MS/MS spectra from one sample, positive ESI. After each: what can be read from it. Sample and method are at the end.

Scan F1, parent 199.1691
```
55.055,15 C4H7+
57.071,13 C4H9+
67.055,9 C5H7+
69.071,48 C5H9+
81.070,20 C6H9+
83.086,57 C6H11+
93.070,26 C7H9+
95.086,14 C7H11+
97.065,19 C6H9O+
97.102,13 C7H13+
107.086,23 C8H11+ (C4H12O2 lost)
109.101,14 C8H13+ (C4H10O2 lost)
111.081,16 C7H11O+ (C5H12O lost)
121.101,19 C9H13+ (C3H10O2 lost)
125.133,7 C9H17+ (C3H6O2 lost)
149.132,100 C11H17+ (CH6O2 lost)
167.143,53 C11H19O+ (CH4O lost)
199.169,8 precursor
```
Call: The ion is C12H23O2+. Retention 584 s.

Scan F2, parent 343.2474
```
67.055,35 C5H7+
81.070,96 C6H9+
95.086,92 C7H11+
109.101,77 C8H13+
119.086,26 C9H11+
121.101,43 C9H13+
123.117,41 C9H15+
133.101,32 C10H13+
135.117,52 C10H15+
137.096,25 C9H13O+
151.112,28 C10H15O+
153.091,33 C9H13O2+
215.179,100 C16H23+
233.190,78 C16H25O+
261.185,53 C17H25O2+ (C2H10O3 lost)
265.216,96 C17H29O2+ (C2H6O3 lost)
279.195,67
311.221,26
```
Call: Likely formula C19H34O5 ([M+H]+, ion C19H35O5+). Class: Fatty Acyls. Retention 588 s.

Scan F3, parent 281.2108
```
69.071,50 C5H9+
81.070,40 C6H9+
83.086,36 C6H11+
95.086,46 C7H11+
97.102,32 C7H13+
107.086,24 C8H11+
109.101,39 C8H13+
121.101,33 C9H13+
123.117,30 C9H15+
133.101,36 C10H13+
147.117,33 C11H15+
203.179,51 C15H23+ (C2H6O3 lost)
207.138,27 C13H19O2+ (C4H10O lost)
221.190,32 C15H25O+ (C2H4O2 lost)
249.148,71
249.185,100 C16H25O2+ (CH4O lost)
263.200,30 C17H27O2+ (H2O lost)
281.211,41 precursor
```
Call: The ion is C17H29O3+. Retention 588 s.

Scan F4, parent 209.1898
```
57.071,74 C4H9+
69.071,13 C5H9+
81.070,9 C6H9+
83.050,12 C5H7O+
83.086,11 C6H11+
85.065,100 C5H9O+
93.070,8 C7H9+
95.086,18 C7H11+
107.086,12 C8H11+
109.101,32 C8H13+
111.081,9 C7H11O+ (C7H14 lost)
117.960,14
121.101,14 C9H13+ (C5H12O lost)
135.117,25 C10H15+ (C4H10O lost)
149.132,9 C11H17+ (C3H8O lost)
167.143,11 C11H19O+ (C3H6 lost)
191.179,23 C14H23+ (H2O lost)
209.190,99 precursor
```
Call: The ion is C14H25O+. Retention 589 s.
Ranked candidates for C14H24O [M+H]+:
  7,11-dimethyldodeca-6,10-dien-5-one, CCCCC(=O)C=C(C)CCC=C(C)C (0.21)
  2,6,10-trimethylundeca-5,9-dien-4-one, CC(C)=CCCC(C)=CC(=O)CC(C)C (0.03)
  none of these (0.76)

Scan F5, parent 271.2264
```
57.071,10 C4H9+
69.071,23 C5H9+
81.070,16 C6H9+
83.086,24 C6H11+
87.081,11 C5H11O+
95.086,34 C7H11+
97.102,42 C7H13+
109.101,100 C8H13+
111.117,10 C8H15+
121.101,9 C9H13+
123.117,67 C9H15+
127.112,15 C8H15O+
133.101,31 C10H13+
137.132,33 C10H17+
163.148,14
193.195,46 C14H25+ (C2H6O3 lost)
203.179,20 C15H23+ (CH8O3 lost)
221.190,13 C15H25O+ (CH6O2 lost)
```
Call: Likely formula C16H30O3 ([M+H]+, ion C16H31O3+). Retention 593 s.

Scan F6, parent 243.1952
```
57.071,17 C4H9+
69.071,11 C5H9+
71.050,9 C4H7O+
81.070,14 C6H9+
83.086,13 C6H11+
85.065,15 C5H9O+
95.086,22 C7H11+
97.102,14 C7H13+
109.102,19 C8H13+
123.117,13 C9H15+
133.101,8 C10H13+
151.148,17 C11H19+ (C3H8O3 lost)
175.148,16 C13H19+ (CH8O3 lost)
183.174,100 C12H23O+ (C2H4O2 lost)
189.164,8 C14H21+ (3 H2O lost)
193.159,12 C13H21O+ (CH6O2 lost)
211.169,53 C13H23O2+ (CH4O lost)
243.195,17 precursor
```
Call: The ion is C14H27O3+. Retention 595 s.

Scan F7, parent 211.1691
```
55.055,7 C4H7+
57.071,27 C4H9+
67.055,9 C5H7+
69.034,7 C4H5O+
69.071,10 C5H9+
71.050,20 C4H7O+
71.086,12 C5H11+
81.070,15 C6H9+
83.086,11 C6H11+
85.065,6 C5H9O+
95.086,22 C7H11+
97.102,8 C7H13+
109.101,22 C8H13+
123.117,10 C9H15+ (C4H8O2 lost)
127.112,10 C8H15O+ (C5H8O lost)
183.174,100 C12H23O+ (CO lost)
211.169,4 precursor
```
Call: The ion is C13H23O2+. Co-elutes with F6, which gives this ion as a fragment: possibly formed in the source. Retention 595 s.

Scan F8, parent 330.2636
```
57.071,6 C4H9+
69.071,6 C5H9+
81.070,5 C6H9+
83.086,6 C6H11+
90.055,100 C3H8NO2+
97.102,4 C7H13+
109.101,4 C8H13+
121.101,4 C9H13+
135.117,6 C10H15+
169.104,7
235.205,5
263.200,32 C17H27O2+ (CH9NO2 lost)
281.211,6
299.221,6
312.253,21
```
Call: The ion is C18H36NO4+. Retention 597 s.

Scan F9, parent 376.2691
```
69.071,47 C5H9+
83.086,32 C6H11+
97.065,22 C6H9O+
111.081,74 C7H11O+
125.060,40 C7H9O2+
125.096,25 C8H13O+
129.091,47 C7H13O2+
143.070,100 C7H11O3+
143.107,28 C8H15O2+
153.127,27 C10H17O+
157.086,35 C8H13O3+
161.081,30 C7H13O4+
175.096,75 C8H15O4+
189.112,78 C9H17O4+
203.128,39 C10H19O4+
217.143,25 C11H21O4+
231.159,26 C12H23O4+
345.227,31
```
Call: Likely formula C19H34O6 ([M+NH4]+, ion C19H38NO6+). Class: Fatty Acyls. Retention 598 s.

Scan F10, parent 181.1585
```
55.055,21 C4H7+
67.055,10 C5H7+
69.071,20 C5H9+
81.070,30 C6H9+
83.086,40 C6H11+ (C6H10O lost)
85.065,9 C5H9O+ (C7H12 lost)
93.070,19 C7H9+ (C5H12O lost)
95.086,25 C7H11+ (C5H10O lost)
97.065,16 C6H9O+ (C6H12 lost)
97.102,30 C7H13+ (C5H8O lost)
107.086,30 C8H11+ (C4H10O lost)
109.101,12 C8H13+ (C4H8O lost)
111.081,14 C7H11O+ (C5H10 lost)
116.972,11
121.101,32 C9H13+ (C3H8O lost)
135.117,9 C10H15+ (C2H6O lost)
163.148,77 C12H19+ (H2O lost)
181.159,100 precursor
```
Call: The ion is C12H21O+. Retention 603 s.

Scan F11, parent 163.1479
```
55.055,2 C4H7+
67.055,5 C5H7+ (C7H12 lost)
69.071,6 C5H9+ (C7H10 lost)
79.055,11 C6H7+ (C6H12 lost)
81.070,25 C6H9+ (C6H10 lost)
83.086,6 C6H11+ (C6H8 lost)
93.070,26 C7H9+ (C5H10 lost)
95.086,24 C7H11+ (C5H8 lost)
105.034,2
107.086,46 C8H11+ (C4H8 lost)
121.101,37 C9H13+ (C3H6 lost)
135.117,10 C10H15+ (C2H4 lost)
163.148,100 precursor
```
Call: The ion is C12H19+. May be an in-source fragment of F10. Retention 604 s.

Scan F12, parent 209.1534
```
55.055,17 C4H7+
67.055,46 C5H7+
69.071,23 C5H9+
79.055,24 C6H7+
81.070,85 C6H9+
83.086,25 C6H11+
93.070,33 C7H9+
95.086,90 C7H11+
97.065,29 C6H9O+
107.086,48 C8H11+
109.102,21 C8H13+
117.960,35
121.101,30 C9H13+ (C4H8O2 lost)
131.086,30 C10H11+ (C3H10O2 lost)
149.132,29 C11H17+ (C2H4O2 lost)
173.133,67 C13H17+ (2 H2O lost)
191.143,28 C13H19O+ (H2O lost)
209.154,100 precursor
```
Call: The ion is C13H21O2+. Possibly formed in the source. Retention 605 s.

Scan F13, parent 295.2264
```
57.071,72 C4H9+
69.071,35 C5H9+
81.070,29 C6H9+
83.086,26 C6H11+
95.086,33 C7H11+
97.102,22 C7H13+
109.101,22 C8H13+
121.101,19 C9H13+
123.081,18 C8H11O+
133.101,20 C10H13+
147.117,18 C11H15+
165.091,100 C10H13O2+
217.195,21 C16H25+ (C2H6O3 lost)
221.153,35 C14H21O2+ (C4H10O lost)
235.205,21 C16H27O+ (C2H4O2 lost)
239.128,18
263.200,50 C17H27O2+ (CH4O lost)
295.226,23 precursor
```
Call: The ion is C18H31O3+. Retention 606 s.

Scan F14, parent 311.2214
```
67.055,16 C5H7+
69.071,17 C5H9+
81.070,32 C6H9+
83.050,16 C5H7O+
83.086,16 C6H11+
93.070,19 C7H9+
95.086,44 C7H11+
107.086,20 C8H11+
109.101,25 C8H13+
111.044,66 C6H7O2+
121.101,33 C9H13+
135.117,20 C10H15+
223.206,76 C15H27O+ (C3H4O3 lost)
233.190,16 C16H25O+ (C2H6O3 lost)
251.200,43 C16H27O2+ (C2H4O2 lost)
261.185,20 C17H25O2+ (CH6O2 lost)
279.195,77 C17H27O3+ (CH4O lost)
297.206,100 C17H29O4+ (CH2 lost)
```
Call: The ion is C18H31O4+. Retention 609 s.

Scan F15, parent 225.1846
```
55.055,8 C4H7+
57.071,15 C4H9+
69.034,12 C4H5O+
69.071,23 C5H9+
71.050,6 C4H7O+
71.086,8 C5H11+
81.070,17 C6H9+
83.086,22 C6H11+
95.086,22 C7H11+
97.102,15 C7H13+
109.101,20 C8H13+
123.117,11 C9H15+
153.127,7 C10H17O+ (C4H8O lost)
165.164,8 C12H21+ (C2H4O2 lost)
167.143,100 C11H19O+ (C3H6O lost)
197.190,26 C13H25O+ (CO lost)
201.972,9
225.185,8 precursor
```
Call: The ion is C14H25O2+. Retention 611 s.

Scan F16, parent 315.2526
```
67.055,40 C5H7+
69.071,31 C5H9+
81.070,100 C6H9+
83.086,34 C6H11+
95.086,90 C7H11+
97.102,29 C7H13+
107.086,33 C8H11+
109.101,74 C8H13+
117.070,34 C9H9+
121.101,43 C9H13+
123.117,53 C9H15+
135.117,40 C10H15+
149.132,30 C11H17+
159.117,30 C12H15+
255.174,48
265.216,50 C17H29O2+ (CH6O2 lost)
279.232,34
283.169,45
```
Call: Likely formula C18H34O4 ([M+H]+, ion C18H35O4+). Retention 617 s.

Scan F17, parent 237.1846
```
67.055,20 C5H7+
69.071,26 C5H9+
81.070,40 C6H9+
83.086,30 C6H11+
93.070,23 C7H9+
95.086,47 C7H11+
97.102,17 C7H13+
107.086,32 C8H11+
109.101,36 C8H13+
121.101,44 C9H13+
123.117,19 C9H15+
135.117,32 C10H15+
149.132,19 C11H17+ (C4H8O2 lost)
163.148,42 C12H19+ (C3H6O2 lost)
187.148,20 C14H19+ (CH6O2 lost)
205.159,26 C14H21O+ (CH4O lost)
219.211,39
237.185,100 precursor
```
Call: The ion is C15H25O2+. Retention 618 s.

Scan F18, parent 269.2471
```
55.055,27 C4H7+
57.071,46 C4H9+
69.071,69 C5H9+
71.086,29 C5H11+
81.070,54 C6H9+
83.086,79 C6H11+
95.086,54 C7H11+
97.065,27 C6H9O+
97.102,66 C7H13+
107.086,32 C8H11+
109.101,34 C8H13+
121.101,57 C9H13+
123.117,28 C9H15+
135.117,66 C10H15+
149.132,47
163.148,33
219.210,100 C16H27+ (CH6O2 lost)
237.221,77 C16H29O+ (CH4O lost)
```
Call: The ion is C17H33O2+. Class: Fatty Acyls. Retention 621 s.

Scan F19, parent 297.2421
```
57.071,39 C4H9+
67.055,47 C5H7+
69.071,64 C5H9+
81.070,100 C6H9+
83.086,74 C6H11+
93.070,37 C7H9+
95.086,99 C7H11+
97.102,58 C7H13+
107.086,40 C8H11+
109.101,61 C8H13+
121.101,76 C9H13+
123.117,43 C9H15+
135.117,64 C10H15+
149.132,50 C11H17+
163.148,29 C12H19+
219.211,62 C16H27+ (C2H6O3 lost)
237.221,36 C16H29O+ (C2H4O2 lost)
265.216,29 C17H29O2+ (CH4O lost)
```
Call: The ion is C18H33O3+. Retention 625 s.

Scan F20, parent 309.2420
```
55.055,34 C4H7+
57.071,31 C4H9+
69.071,71 C5H9+
81.070,56 C6H9+
83.086,57 C6H11+
93.070,30 C7H9+
95.086,68 C7H11+
97.102,44 C7H13+
107.086,37 C8H11+
109.102,57 C8H13+
121.101,44 C9H13+
133.101,34 C10H13+
135.117,37 C10H15+
231.211,40 C17H27+ (C2H6O3 lost)
249.221,40 C17H29O+ (C2H4O2 lost)
277.216,100 C18H29O2+ (CH4O lost)
291.232,48 C19H31O2+ (H2O lost)
309.242,33 precursor
```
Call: The ion is C19H33O3+. Class: Fatty Acyls. Retention 625 s.

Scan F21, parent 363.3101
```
57.071,29 C4H9+
71.086,25 C5H11+
85.102,18 C6H13+
89.060,100
107.071,6 C4H11O3+
133.086,32
151.096,6 C6H15O4+
177.112,6
195.123,21 C8H19O5+
363.310,9 precursor
```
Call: Putatively 3,6,9,12-Tetraoxatetracosan-1-ol (C20H42O5, [M+H]+): CCCCCCCCCCCCOCCOCCOCCOCCO Branching and double-bond position are not determined by this spectrum. Retention 631 s.

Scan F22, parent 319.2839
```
57.071,31 C4H9+
71.086,26 C5H11+
85.102,19 C6H13+
89.060,100
107.071,5 C4H11O3+
133.086,18
151.096,31 C6H15O4+
```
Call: C18H38O4, seen as [M+H]+. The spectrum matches Triethylene Glycol Monododecyl Ether, CCCCCCCCCCCCOCCOCCOCCO (MSI level 2). Chain isomers are possible. Retention 632 s.

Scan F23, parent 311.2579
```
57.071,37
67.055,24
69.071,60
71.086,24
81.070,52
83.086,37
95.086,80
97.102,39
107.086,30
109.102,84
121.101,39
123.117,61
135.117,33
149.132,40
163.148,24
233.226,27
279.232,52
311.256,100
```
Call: Unassigned. Retention 634 s.

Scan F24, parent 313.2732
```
57.071,25 C4H9+
69.071,72 C5H9+
71.086,22 C5H11+
81.070,38 C6H9+
83.086,63 C6H11+
95.086,62 C7H11+
97.102,41 C7H13+
109.101,82 C8H13+
111.117,55 C8H15+
121.101,23 C9H13+
123.117,100 C9H15+
137.132,35 C10H17+
149.132,22 C11H17+
151.148,55 C11H19+
235.242,23 C17H31+ (C2H6O3 lost)
245.226,29 C18H29+ (CH8O3 lost)
253.252,22
263.237,24 C18H31O+ (CH6O2 lost)
```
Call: The ion is C19H37O3+. Retention 640 s.

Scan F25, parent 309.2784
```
57.071,65 C4H9+
69.071,85 C5H9+
71.086,49 C5H11+
81.070,75 C6H9+
83.086,100 C6H11+
95.086,89 C7H11+
97.102,88 C7H13+
109.101,87 C8H13+
111.117,53 C8H15+
121.101,43 C9H13+
123.117,60 C9H15+
135.117,34 C10H15+
137.132,39 C10H17+
161.132,36 C12H17+
249.257,33 C18H33+ (C2H4O2 lost)
273.258,36 C20H33+ (2 H2O lost)
277.216,68
291.268,35
```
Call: The ion is C20H37O2+. Retention 641 s.

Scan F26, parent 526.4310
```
89.060,100
133.086,75
177.112,22
283.175,5 C12H27O7+
327.201,53
```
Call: Likely formula C27H56O8 ([M+NH4]+, ion C27H60NO8+). Class: Organooxygen compounds. Retention 642 s.
Ranked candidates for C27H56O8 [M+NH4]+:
  CCCCCCCCCCCCCOCCOCCOCCOCCOCCOCCOCCO (0.19)
  CCCCCCCCCCCC(C)OCCOCCOCCOCCOCCOCCOCCO (in silico) (0.10)
  none of these (0.71)

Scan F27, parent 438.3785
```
57.071,8 C4H9+
71.086,7 C5H11+
85.102,5 C6H13+
89.060,100
133.086,63
151.096,7 C6H15O4+
177.112,11
195.123,5 C8H19O5+
239.149,80 C10H23O6+
383.187,4
397.204,5
415.214,7
421.352,4
```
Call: Likely formula C23H48O6 ([M+NH4]+, ion C23H52NO6+). Class: Organooxygen compounds. Retention 643 s.
Ranked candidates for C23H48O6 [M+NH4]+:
  2-[2-[2-[2-(2-tridecoxyethoxy)ethoxy]ethoxy]ethoxy]ethanol, CCCCCCCCCCCCCOCCOCCOCCOCCOCCO (0.22)
  CCCCCCCCCCCC(C)OCCOCCOCCOCCOCCO (in silico) (0.05)
  none of these (0.73)

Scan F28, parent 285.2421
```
57.071,40 C4H9+
69.071,77 C5H9+
81.070,77 C6H9+
83.086,60 C6H11+
95.086,89 C7H11+
97.102,56 C7H13+
109.102,73 C8H13+
111.117,31 C8H15+
121.101,37 C9H13+
123.117,52 C9H15+
133.101,32 C10H13+
137.133,30 C10H17+
193.195,38 C14H25+ (C3H8O3 lost)
217.195,97 C16H25+ (CH8O3 lost)
233.900,48
235.205,100 C16H27O+ (CH6O2 lost)
253.216,36 C16H29O2+ (CH4O lost)
261.894,46
```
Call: The ion is C17H33O3+. Retention 644 s.

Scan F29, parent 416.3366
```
67.055,16 C5H7+
69.071,18 C5H9+
81.070,47 C6H9+
83.086,24 C6H11+
95.086,71 C7H11+
97.102,18 C7H13+
109.101,56 C8H13+
121.101,24 C9H13+
123.117,32 C9H15+
135.117,20 C10H15+
289.252,44
307.263,19 C20H35O2+
317.247,83
321.279,100 C21H37O2+ (C2H9NO3 lost)
335.258,89
349.273,18
353.268,17
367.284,50
```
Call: Likely formula C23H42O5 ([M+NH4]+, ion C23H46NO5+). Retention 645 s.

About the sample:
Source given for the study: environmental samples
This injection: extract: PPL solid-phase extraction; material: marine dissolved organic matter, PPL extract; method: laboratory 9
Title: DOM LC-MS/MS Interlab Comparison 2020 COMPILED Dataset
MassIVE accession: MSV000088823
